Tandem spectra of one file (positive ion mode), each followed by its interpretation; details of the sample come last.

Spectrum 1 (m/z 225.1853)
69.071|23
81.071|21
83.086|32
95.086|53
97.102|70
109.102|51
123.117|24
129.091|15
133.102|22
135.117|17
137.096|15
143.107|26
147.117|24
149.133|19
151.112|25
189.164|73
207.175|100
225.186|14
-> The ion is C14H25O2+. Elutes at 17.5 min.
Peaks:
  225.186 C14H25O2+ precursor
  207.175 C14H23O+ (H2O lost)
  189.164 C14H21+ (2 H2O lost)
  151.112 C10H15O+ (C4H10O lost)
  149.133 C11H17+ (C3H8O2 lost)
  147.117 C11H15+ (C3H10O2 lost)
  143.107 C8H15O2+ (C6H10 lost)
  137.096 C9H13O+ (C5H12O lost)
  135.117 C10H15+ (C4H10O2 lost)
  129.091 C7H13O2+ (C7H12 lost)
  123.117 C9H15+
  109.102 C8H13+
  97.102 C7H13+
  95.086 C7H11+
  83.086 C6H11+
  81.071 C6H9+
  69.071 C5H9+

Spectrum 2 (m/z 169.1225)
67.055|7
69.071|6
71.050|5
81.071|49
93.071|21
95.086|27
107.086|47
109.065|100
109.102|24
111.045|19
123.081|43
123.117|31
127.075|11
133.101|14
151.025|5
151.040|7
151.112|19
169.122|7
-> The ion is C10H17O2+. Possibly formed in the source. Elutes at 17.5 min.
Peaks:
  169.122 C10H17O2+ precursor
  151.112 C10H15O+ (H2O lost)
  133.101 C10H13+ (2 H2O lost)
  127.075 C7H11O2+ (C3H6 lost)
  123.117 C9H15+ (CH2O2 lost)
  123.081 C8H11O+ (C2H6O lost)
  111.045 C6H7O2+ (C4H10 lost)
  109.102 C8H13+ (C2H4O2 lost)
  109.065 C7H9O+ (C3H8O lost)
  107.086 C8H11+ (C2H6O2 lost)
  95.086 C7H11+ (C3H6O2 lost)
  93.071 C7H9+ (C3H8O2 lost)
  81.071 C6H9+ (C4H8O2 lost)
  71.050 C4H7O+ (C6H10O lost)
  69.071 C5H9+
  67.055 C5H7+

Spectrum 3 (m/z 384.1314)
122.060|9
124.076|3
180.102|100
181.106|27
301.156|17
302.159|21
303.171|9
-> Unknown. Elutes at 17.5 min.

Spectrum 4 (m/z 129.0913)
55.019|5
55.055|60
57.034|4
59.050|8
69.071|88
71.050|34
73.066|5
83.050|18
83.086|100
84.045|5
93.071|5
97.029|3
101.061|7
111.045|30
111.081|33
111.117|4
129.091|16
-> The ion is C7H13O2+. Elutes at 17.5 min.
Peaks:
  129.091 C7H13O2+ precursor
  111.081 C7H11O+ (H2O lost)
  101.061 C5H9O2+ (C2H4 lost)
  93.071 C7H9+ (2 H2O lost)
  83.086 C6H11+ (CH2O2 lost)
  83.050 C5H7O+ (C2H6O lost)
  73.066 C4H9O+ (C3H4O lost)
  71.050 C4H7O+ (C3H6O lost)
  69.071 C5H9+ (C2H4O2 lost)
  59.050 C3H7O+ (C4H6O lost)
  55.055 C4H7+ (C3H6O2 lost)
  55.019 C3H3O+ (C4H10O lost)

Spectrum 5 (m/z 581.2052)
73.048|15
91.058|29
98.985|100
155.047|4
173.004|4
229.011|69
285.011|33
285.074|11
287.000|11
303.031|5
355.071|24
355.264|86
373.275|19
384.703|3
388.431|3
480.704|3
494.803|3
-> Not annotated. Elutes at 17.5 min.

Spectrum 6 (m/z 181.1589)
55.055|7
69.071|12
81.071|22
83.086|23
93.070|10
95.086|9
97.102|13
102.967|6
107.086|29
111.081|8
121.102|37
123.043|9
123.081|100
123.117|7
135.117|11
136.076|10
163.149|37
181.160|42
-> The ion is C12H21O+. Elutes at 17.6 min.
Peaks:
  181.160 C12H21O+ precursor
  163.149 C12H19+ (H2O lost)
  135.117 C10H15+ (C2H6O lost)
  123.117 C9H15+ (C3H6O lost)
  123.081 C8H11O+ (C4H10 lost)
  121.102 C9H13+ (C3H8O lost)
  111.081 C7H11O+ (C5H10 lost)
  107.086 C8H11+ (C4H10O lost)
  97.102 C7H13+ (C5H8O lost)
  95.086 C7H11+ (C5H10O lost)
  93.070 C7H9+ (C5H12O lost)
  83.086 C6H11+ (C6H10O lost)
  81.071 C6H9+
  69.071 C5H9+
  55.055 C4H7+

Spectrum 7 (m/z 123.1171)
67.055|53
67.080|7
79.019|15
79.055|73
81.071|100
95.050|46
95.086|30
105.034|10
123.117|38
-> The ion is C9H15+. Elutes at 17.6 min.
Peaks:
  123.117 C9H15+ precursor
  95.086 C7H11+ (C2H4 lost)
  81.071 C6H9+ (C3H6 lost)
  79.055 C6H7+ (C3H8 lost)
  67.055 C5H7+ (C4H8 lost)

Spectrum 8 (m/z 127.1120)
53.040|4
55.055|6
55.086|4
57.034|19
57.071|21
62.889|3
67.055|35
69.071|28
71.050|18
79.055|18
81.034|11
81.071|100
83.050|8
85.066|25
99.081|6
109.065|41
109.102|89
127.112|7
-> C8H15O+; most likely C8H14O as [M+H]+. No structure assigned. Elutes at 17.6 min.
Peaks:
  127.112 C8H15O+ precursor
  109.102 C8H13+ (H2O lost)
  99.081 C6H11O+ (C2H4 lost)
  85.066 C5H9O+ (C3H6 lost)
  83.050 C5H7O+ (C3H8 lost)
  81.071 C6H9+ (C2H6O lost)
  79.055 C6H7+ (C2H8O lost)
  71.050 C4H7O+ (C4H8 lost)
  69.071 C5H9+ (C3H6O lost)
  67.055 C5H7+ (C3H8O lost)
  57.071 C4H9+ (C4H6O lost)
  57.034 C3H5O+ (C5H10 lost)
  55.055 C4H7+ (C4H8O lost)
  53.040 C4H5+ (C4H10O lost)

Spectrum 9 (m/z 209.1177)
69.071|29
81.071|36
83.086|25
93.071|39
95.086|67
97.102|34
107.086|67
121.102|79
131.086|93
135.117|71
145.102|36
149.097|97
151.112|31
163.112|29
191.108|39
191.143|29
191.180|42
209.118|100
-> The ion is C12H17O3+. Elutes at 17.6 min.
Peaks:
  209.118 C12H17O3+ precursor
  191.108 C12H15O2+ (H2O lost)
  163.112 C11H15O+ (CH2O2 lost)
  151.112 C10H15O+ (C2H2O2 lost)
  149.097 C10H13O+ (C2H4O2 lost)
  145.102 C11H13+ (CH2O2 + H2O lost)
  135.117 C10H15+ (C2H2O3 lost)
  131.086 C10H11+ (C2H6O3 lost)
  121.102 C9H13+ (C3H4O3 lost)
  107.086 C8H11+
  97.102 C7H13+
  95.086 C7H11+
  93.071 C7H9+
  83.086 C6H11+
  81.071 C6H9+
  69.071 C5H9+

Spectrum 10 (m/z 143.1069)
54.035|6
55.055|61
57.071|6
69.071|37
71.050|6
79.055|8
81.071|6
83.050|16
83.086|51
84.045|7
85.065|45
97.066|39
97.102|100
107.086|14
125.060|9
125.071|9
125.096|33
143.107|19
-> C8H15O2+; most likely C8H14O2 as [M+H]+. No structure assigned. Elutes at 17.6 min.
Peaks:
  143.107 C8H15O2+ precursor
  125.096 C8H13O+ (H2O lost)
  107.086 C8H11+ (2 H2O lost)
  97.102 C7H13+ (CH2O2 lost)
  97.066 C6H9O+ (C2H6O lost)
  85.065 C5H9O+ (C3H6O lost)
  83.086 C6H11+ (C2H4O2 lost)
  83.050 C5H7O+ (C3H8O lost)
  81.071 C6H9+ (C2H6O2 lost)
  79.055 C6H7+ (C2H8O2 lost)
  71.050 C4H7O+ (C4H8O lost)
  69.071 C5H9+ (C3H6O2 lost)
  57.071 C4H9+ (C4H6O2 lost)
  55.055 C4H7+ (C4H8O2 lost)

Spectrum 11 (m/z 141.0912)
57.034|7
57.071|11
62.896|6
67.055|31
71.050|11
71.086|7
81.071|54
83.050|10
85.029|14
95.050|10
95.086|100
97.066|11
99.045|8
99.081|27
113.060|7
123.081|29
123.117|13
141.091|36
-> C8H13O2+; most likely C8H12O2 as [M+H]+. No structure assigned. Elutes at 17.6 min.
Peaks:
  141.091 C8H13O2+ precursor
  123.081 C8H11O+ (H2O lost)
  113.060 C6H9O2+ (C2H4 lost)
  99.081 C6H11O+ (C2H2O lost)
  99.045 C5H7O2+ (C3H6 lost)
  97.066 C6H9O+ (C2H4O lost)
  95.086 C7H11+ (CH2O2 lost)
  95.050 C6H7O+ (C2H6O lost)
  85.029 C4H5O2+ (C4H8 lost)
  83.050 C5H7O+ (C3H6O lost)
  81.071 C6H9+ (C2H4O2 lost)
  71.086 C5H11+ (C3H2O2 lost)
  71.050 C4H7O+ (C4H6O lost)
  67.055 C5H7+ (C3H6O2 lost)
  57.071 C4H9+ (C4H4O2 lost)
  57.034 C3H5O+ (C5H8O lost)

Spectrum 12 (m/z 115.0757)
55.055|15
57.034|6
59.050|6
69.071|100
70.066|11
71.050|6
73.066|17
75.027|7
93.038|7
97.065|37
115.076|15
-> Ion C6H11O2+; neutral C6H10O2, RDBE 2; structure open. Elutes at 17.6 min.
Peaks:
  115.076 C6H11O2+ precursor
  97.065 C6H9O+ (H2O lost)
  73.066 C4H9O+ (C2H2O lost)
  71.050 C4H7O+ (C2H4O lost)
  69.071 C5H9+ (CH2O2 lost)
  59.050 C3H7O+ (C3H4O lost)
  57.034 C3H5O+ (C3H6O lost)
  55.055 C4H7+ (C2H4O2 lost)

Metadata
Species: Mus musculus
MS platform: Q-Exactive
Preparation in this study: Fecal samples; nanoLC (EASY nLC-1000) with C18 pre-column and 15 cm self-packed column, 0.1% formic acid/80% acetonitrile gradient; Q-Exactive, data-dependent Top 10, HCD NCE 30.
Study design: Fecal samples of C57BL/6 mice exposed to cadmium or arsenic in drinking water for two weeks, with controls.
Material: feces
Medium: drinking water
Strain: C57BL/6
Time: 2 weeks exposure
Method: nanoLC Q-Exactive positive DDA
Dataset: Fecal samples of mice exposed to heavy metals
